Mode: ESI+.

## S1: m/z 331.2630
above 50% of base peak: 57.0703 [C4H9+]; 67.0544 [C5H7+]; 71.0857 [C5H11+]; 81.0700 [C6H9+]; 95.0856 [C7H11+]; 313.2752; 331.2627 [C22H35O2+ precursor]
20-50%: 93.0699 [C7H9+]; 109.1014 [C8H13+]; 315.0501
Interpretation: Ion formula C22H35O2+; adduct and structure open. It comes off at 3.3 min.

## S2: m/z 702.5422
above 50% of base peak: 339.2893 [C21H39O3+]
20-50%: 69.0700 [C5H9+]; 364.2611 [C18H39NO4P+]
5-20%: 55.0546 [C4H7+]; 67.0544 [C5H7+]; 81.0699 [C6H9+]; 83.0856 [C6H11+]; 93.0699 [C7H9+]; 95.0856 [C7H11+]; 266.2845 [C18H36N+]
Interpretation: [M+H]+ of PE O-34:2, C39H76NO7P. It comes off at 4.3 min.

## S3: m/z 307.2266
above 50% of base peak: 307.2272 [C19H31O3+ precursor]
20-50%: 81.0700 [C6H9+]; 95.0857 [C7H11+]; 123.0805 [C8H11O+ (C11H20O2 lost)]; 179.1433 [C12H19O+ (C7H12O2 lost)]
5-20%: 67.0544 [C5H7+]; 95.0492 [C6H7O+]; 109.0649 [C7H9O+ (C12H22O2 lost)]; 151.1119 [C10H15O+ (C9H16O2 lost)]; 275.2008
Interpretation: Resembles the [M+H]+ spectrum of FA 18:3;O (m/z 295.2268); the precursor differs by +C. So [M+H]+ of C19H30O3. Treat the relationship as a lead only. It comes off at 3.1 min.

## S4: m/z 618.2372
above 50% of base peak: 148.0040; 520.2711 [C26H43NNaO6S+ (H2O4S lost)]
20-50%: 70.0653 [C4H8N+]; 84.0809 [C5H10N+]; 86.0966 [C5H12N+]; 395.2552; 502.2607
5-20%: 84.0444 [C4H6NO+]; 110.0714; 538.2812 [C26H45NNaO7S+ (SO3 lost)]
Interpretation: Likely formula C26H45NO10S2 ([M+Na]+, ion C26H45NNaO10S2+). Likely class: Steroids and steroid derivatives. It comes off at 6.1 min.
Candidates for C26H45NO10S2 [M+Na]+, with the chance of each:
0.10 CC(CCC(=O)NCCS(=O)(=O)O)C1CCC2C3C(OS(=O)(=O)O)CC4CC(O)CCC4(C)C3CC(O)C12C
0.09 3-Sulfocholyltaurine, CC(CCC(=O)NCCS(=O)(=O)O)C1CCC2C3C(O)CC4CC(OS(=O)(=O)O)CCC4(C)C3CC(O)C12C
0.06 CC(CCC(=O)NCCS(=O)(=O)O)C1CCC2C3C(OS(=O)(=O)O)C(O)C4CC(O)CCC4(C)C3CCC12C
0.75 something else

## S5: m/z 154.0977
above 50% of base peak: 70.0653 [C4H8N+ (C3H4N2O lost)]; 111.0918 [C6H11N2+ (HNCO lost)]; 112.0873 [C5H10N3+ (C2H2O lost)]; 154.0978 [C7H12N3O+ precursor]
20-50%: 72.0809 [C4H10N+ (C3H2N2O lost)]; 95.0605 [C5H7N2+ (C2H5NO lost)]; 113.0347; 113.0903; 113.1073; 137.1074
Interpretation: Ion formula C7H12N3O+; adduct and structure open. It comes off at 4.7 min.
Candidates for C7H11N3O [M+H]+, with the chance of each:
0.33 N-Acetylhistamine, CC(=O)NCCc1c[nH]cn1
0.67 something else

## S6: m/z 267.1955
above 50% of base peak: 71.0857 [C5H11+ (C11H16O3 lost)]; 99.0805 [C6H11O+ (C10H16O2 lost)]
20-50%: 67.0544 [C5H7+]; 81.0700 [C6H9+ (C10H18O3 lost)]; 91.0543 [C7H7+ (C9H20O3 lost)]; 133.1013 [C10H13+ (C6H14O3 lost)]; 151.1118 [C10H15O+ (C6H12O2 lost)]; 203.1797; 249.1851 [C16H25O2+ (H2O lost)]
5-20%: 119.0857 [C9H11+ (C7H16O3 lost)]
Interpretation: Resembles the [M+H-H2O]+ spectrum of FA 18:3;O2 (m/z 293.2111); the precursor differs by -C2H2. Ion formula C16H27O3+. The scaffold is a hypothesis. It comes off at 2.9 min.

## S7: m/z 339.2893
above 50% of base peak: 339.2896 [C21H39O3+ precursor]
20-50%: 55.0547 [C4H7+]; 57.0704 [C4H9+]; 67.0544 [C5H7+]; 69.0700 [C5H9+]; 81.0701 [C6H9+]; 83.0856 [C6H11+]; 95.0855 [C7H11+]
5-20%: 79.0543 [C6H7+]; 121.1011 [C9H13+]
Interpretation: Likely formula C21H40O4 ([M+H-H2O]+, ion C21H39O3+). Likely class: Glycerolipids. It comes off at 7.1 min.

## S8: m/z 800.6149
above 50% of base peak: 184.0735 [C5H15NO4P+]
20-50%: 86.0965 [C5H12N+]; 125.0000 [C2H6O4P+]
5-20%: 60.0811 [C3H10N+]
below 5%: 59.0495 [C3H7O+]; 71.0731; 98.9842 [H4O4P+]; 104.1072; 185.0772
Interpretation: Ion formula C45H87NO8P+; adduct and structure open. Likely class: Glycerophospholipids. It comes off at 3.7 min.

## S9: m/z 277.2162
above 50% of base peak: 79.0543 [C6H7+ (C12H22O2 lost)]; 93.0700 [C7H9+ (C11H20O2 lost)]; 277.2163 [C18H29O2+ precursor]
20-50%: 67.0544 [C5H7+]; 81.0699 [C6H9+ (C12H20O2 lost)]; 91.0543 [C7H7+ (C11H22O2 lost)]; 95.0856 [C7H11+ (C11H18O2 lost)]; 107.0856 [C8H11+ (C10H18O2 lost)]; 121.1012 [C9H13+ (C9H16O2 lost)]; 135.1169 [C10H15+ (C8H14O2 lost)]
Interpretation: Lipid FA 18:3;O (C18H30O3, [M+H-H2O]+), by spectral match. It comes off at 2.9 min.

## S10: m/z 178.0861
above 50% of base peak: 150.0914 [C9H12NO+ (CO lost)]; 178.0859 [C10H12NO2+ precursor]
20-50%: 91.0543 [C7H7+ (C3H5NO2 lost)]; 117.0574 [C8H7N+•]; 160.0758 [C10H10NO+ (H2O lost)]
5-20%: 88.0216; 119.0493 [C8H7O+ (C2H5NO lost)]; 132.0808 [C9H10N+ (CH2O2 lost)]; 136.0868; 137.0823
Interpretation: Likely formula C10H11NO2 ([M+H]+, ion C10H12NO2+). It comes off at 3.7 min.

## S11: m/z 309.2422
above 50% of base peak: 67.0544 [C5H7+]; 71.0857 [C5H11+]; 81.0700 [C6H9+]; 277.2165 [C18H29O2+ (CH4O lost)]
20-50%: 55.0546 [C4H7+]; 69.0700 [C5H9+]; 79.0543 [C6H7+]; 93.0700 [C7H9+]; 95.0855 [C7H11+]; 107.0856 [C8H11+]
Interpretation: Ion formula C19H33O3+; adduct and structure open. Likely class: Fatty Acyls. It comes off at 3.0 min.

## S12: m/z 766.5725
above 50% of base peak: 184.0735 [C5H15NO4P+]
20-50%: 86.0965 [C5H12N+]; 124.9999 [C2H6O4P+]
5-20%: 60.0811 [C3H10N+]; 146.9819
below 5%: 67.0544; 71.0731; 81.0700; 95.0856; 98.9842
Interpretation: Ion formula C44H81NO7P+; adduct and structure open. Likely class: Glycerophospholipids. It comes off at 5.5 min.

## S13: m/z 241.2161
above 50% of base peak: 55.0546 [C4H7+ (C11H22O2 lost)]; 69.0700 [C5H9+ (C10H20O2 lost)]; 191.1796 [C14H23+ (CH6O2 lost)]; 209.1902 [C14H25O+ (CH4O lost)]
20-50%: 81.0699 [C6H9+ (C9H20O2 lost)]; 83.0856 [C6H11+ (C9H18O2 lost)]; 93.0700 [C7H9+ (C8H20O2 lost)]; 95.0856 [C7H11+ (C8H18O2 lost)]; 121.1012 [C9H13+ (C6H16O2 lost)]; 135.1169
Interpretation: Likely formula C15H28O2 ([M+H]+, ion C15H29O2+). Likely class: Fatty Acyls. It comes off at 3.1 min.

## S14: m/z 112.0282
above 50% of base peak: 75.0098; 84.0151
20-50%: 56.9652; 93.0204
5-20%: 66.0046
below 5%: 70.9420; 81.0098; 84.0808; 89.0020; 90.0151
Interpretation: Not annotated. It comes off at 7.0 min.

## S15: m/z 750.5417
above 50% of base peak: 67.0544 [C5H7+]; 81.0700 [C6H9+]; 91.0543 [C7H7+]; 361.2739 [C23H37O3+]
20-50%: 79.0543 [C6H7+]; 93.0700 [C7H9+]; 95.0856 [C7H11+]; 105.0700 [C8H9+]; 387.2891 [C25H39O3+]; 390.2769
Interpretation: Ion formula C41H78NNaO7P+; adduct and structure open. Likely class: Glycerophospholipids. Another ion of the same compound would help confirm this. It comes off at 3.9 min.

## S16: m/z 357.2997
above 50% of base peak: 67.0544 [C5H7+]; 69.0700 [C5H9+]; 81.0699 [C6H9+]; 83.0856 [C6H11+]; 95.0856 [C7H11+]; 121.1012 [C9H13+]; 135.1169 [C10H15+]; 247.2422 [C18H31+ (C3H10O4 lost)]; 265.2527 [C18H33O+ (C3H8O3 lost)]; 339.2893 [C21H39O3+ (H2O lost)]
Interpretation: [M+H]+ of MG 18:1, C21H40O4. It comes off at 3.2 min.

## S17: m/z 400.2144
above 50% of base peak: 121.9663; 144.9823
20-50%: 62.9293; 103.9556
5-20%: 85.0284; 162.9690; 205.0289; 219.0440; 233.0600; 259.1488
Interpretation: No annotation. It comes off at 3.3 min.

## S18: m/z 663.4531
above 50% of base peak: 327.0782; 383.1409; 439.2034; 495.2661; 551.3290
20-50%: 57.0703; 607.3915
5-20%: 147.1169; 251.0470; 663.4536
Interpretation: Unknown. It comes off at 4.6 min.

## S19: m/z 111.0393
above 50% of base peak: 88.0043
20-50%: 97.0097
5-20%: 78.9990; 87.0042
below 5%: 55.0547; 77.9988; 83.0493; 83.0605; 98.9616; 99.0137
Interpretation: Not annotated. It comes off at 6.4 min.

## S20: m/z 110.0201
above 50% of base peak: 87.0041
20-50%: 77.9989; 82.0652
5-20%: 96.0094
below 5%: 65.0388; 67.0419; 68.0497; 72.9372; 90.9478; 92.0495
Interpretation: No confident match or formula. It comes off at 6.9 min.

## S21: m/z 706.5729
above 50% of base peak: 184.0735 [C5H15NO4P+]
20-50%: 86.0965 [C5H12N+]; 124.9999 [C2H6O4P+]
5-20%: 60.0811 [C3H10N+]
below 5%: 59.0495; 71.0731; 98.9842; 104.1071; 185.0770
Interpretation: [M+H]+ of PC O-31:0, C39H80NO7P (rule-based lipid annotation). It comes off at 3.4 min.

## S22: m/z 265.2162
above 50% of base peak: 55.0546 [C4H7+]; 67.0544 [C5H7+ (C12H22O2 lost)]; 69.0700 [C5H9+ (C12H20O2 lost)]; 81.0700 [C6H9+ (C11H20O2 lost)]; 83.0856 [C6H11+ (C11H18O2 lost)]; 95.0856 [C7H11+ (C10H18O2 lost)]; 247.2423
20-50%: 93.0700 [C7H9+ (C10H20O2 lost)]; 109.1013 [C8H13+ (C9H16O2 lost)]; 121.1012 [C9H13+ (C8H16O2 lost)]
Interpretation: Ion formula C17H29O2+; adduct and structure open. It comes off at 3.1 min.

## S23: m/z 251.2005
above 50% of base peak: 67.0544 [C5H7+ (C11H20O2 lost)]; 81.0700 [C6H9+ (C10H18O2 lost)]; 95.0856 [C7H11+ (C9H16O2 lost)]
20-50%: 79.0543 [C6H7+ (C10H20O2 lost)]; 93.0700 [C7H9+ (C9H18O2 lost)]; 109.1013 [C8H13+ (C8H14O2 lost)]; 121.1012 [C9H13+ (C7H14O2 lost)]; 251.2008 [C16H27O2+ precursor]
5-20%: 107.0856 [C8H11+ (C8H16O2 lost)]; 135.1169 [C10H15+ (C6H12O2 lost)]
Interpretation: Ion formula C16H27O2+; adduct and structure open. Likely class: Fatty Acyls. It comes off at 2.9 min.

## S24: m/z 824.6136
above 50% of base peak: 184.0735 [C5H15NO4P+]
20-50%: 86.0965 [C5H12N+]; 125.0000 [C2H6O4P+]
5-20%: 60.0811 [C3H10N+]
below 5%: 59.0495; 71.0731; 98.9842; 104.1071
Interpretation: Ion formula C47H87NO8P+; adduct and structure open. Likely class: Glycerophospholipids. It comes off at 3.5 min.

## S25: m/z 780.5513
above 50% of base peak: 86.0965 [C5H12N+]; 146.9819 [C2H5NaO4P+]
20-50%: 57.0702 [C4H9+]; 67.0544 [C5H7+]; 81.0700 [C6H9+]; 95.0856 [C7H11+]; 184.0735; 597.4858
5-20%: 71.0731; 721.4781 [C39H71NaO8P+ (C3H9N lost)]
Interpretation: Likely formula C42H80NO8P ([M+Na]+, ion C42H80NNaO8P+). Likely class: Glycerophospholipids. It comes off at 5.6 min.

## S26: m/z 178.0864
above 50% of base peak: 132.0809 [C9H10N+ (CH2O2 lost)]; 150.0917 [C9H12NO+ (CO lost)]; 160.0758 [C10H10NO+ (H2O lost)]; 178.0856 [C10H12NO2+ precursor]
20-50%: 88.0218; 91.0543 [C7H7+ (C3H5NO2 lost)]; 105.0699 [C8H9+ (C2H3NO2 lost)]; 119.0492 [C8H7O+ (C2H5NO lost)]; 137.0459
5-20%: 58.0655 [C3H8N+ (C7H4O2 lost)]
Interpretation: Ion formula C10H12NO2+; adduct and structure open. It comes off at 5.9 min.

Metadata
Source: Mus musculus
Acquired on: Q Exactive
Preparation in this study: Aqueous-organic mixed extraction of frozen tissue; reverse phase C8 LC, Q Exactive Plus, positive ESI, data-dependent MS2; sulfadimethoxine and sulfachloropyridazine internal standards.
Time: 12 days post infection
Treatment: uninfected control
Method: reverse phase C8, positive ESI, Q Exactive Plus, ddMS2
Health: healthy
Setting: 7.5 cm from anus
Material: large intestine tissue
Dataset: Mice GIMap Large-Intestine Positive
Accession: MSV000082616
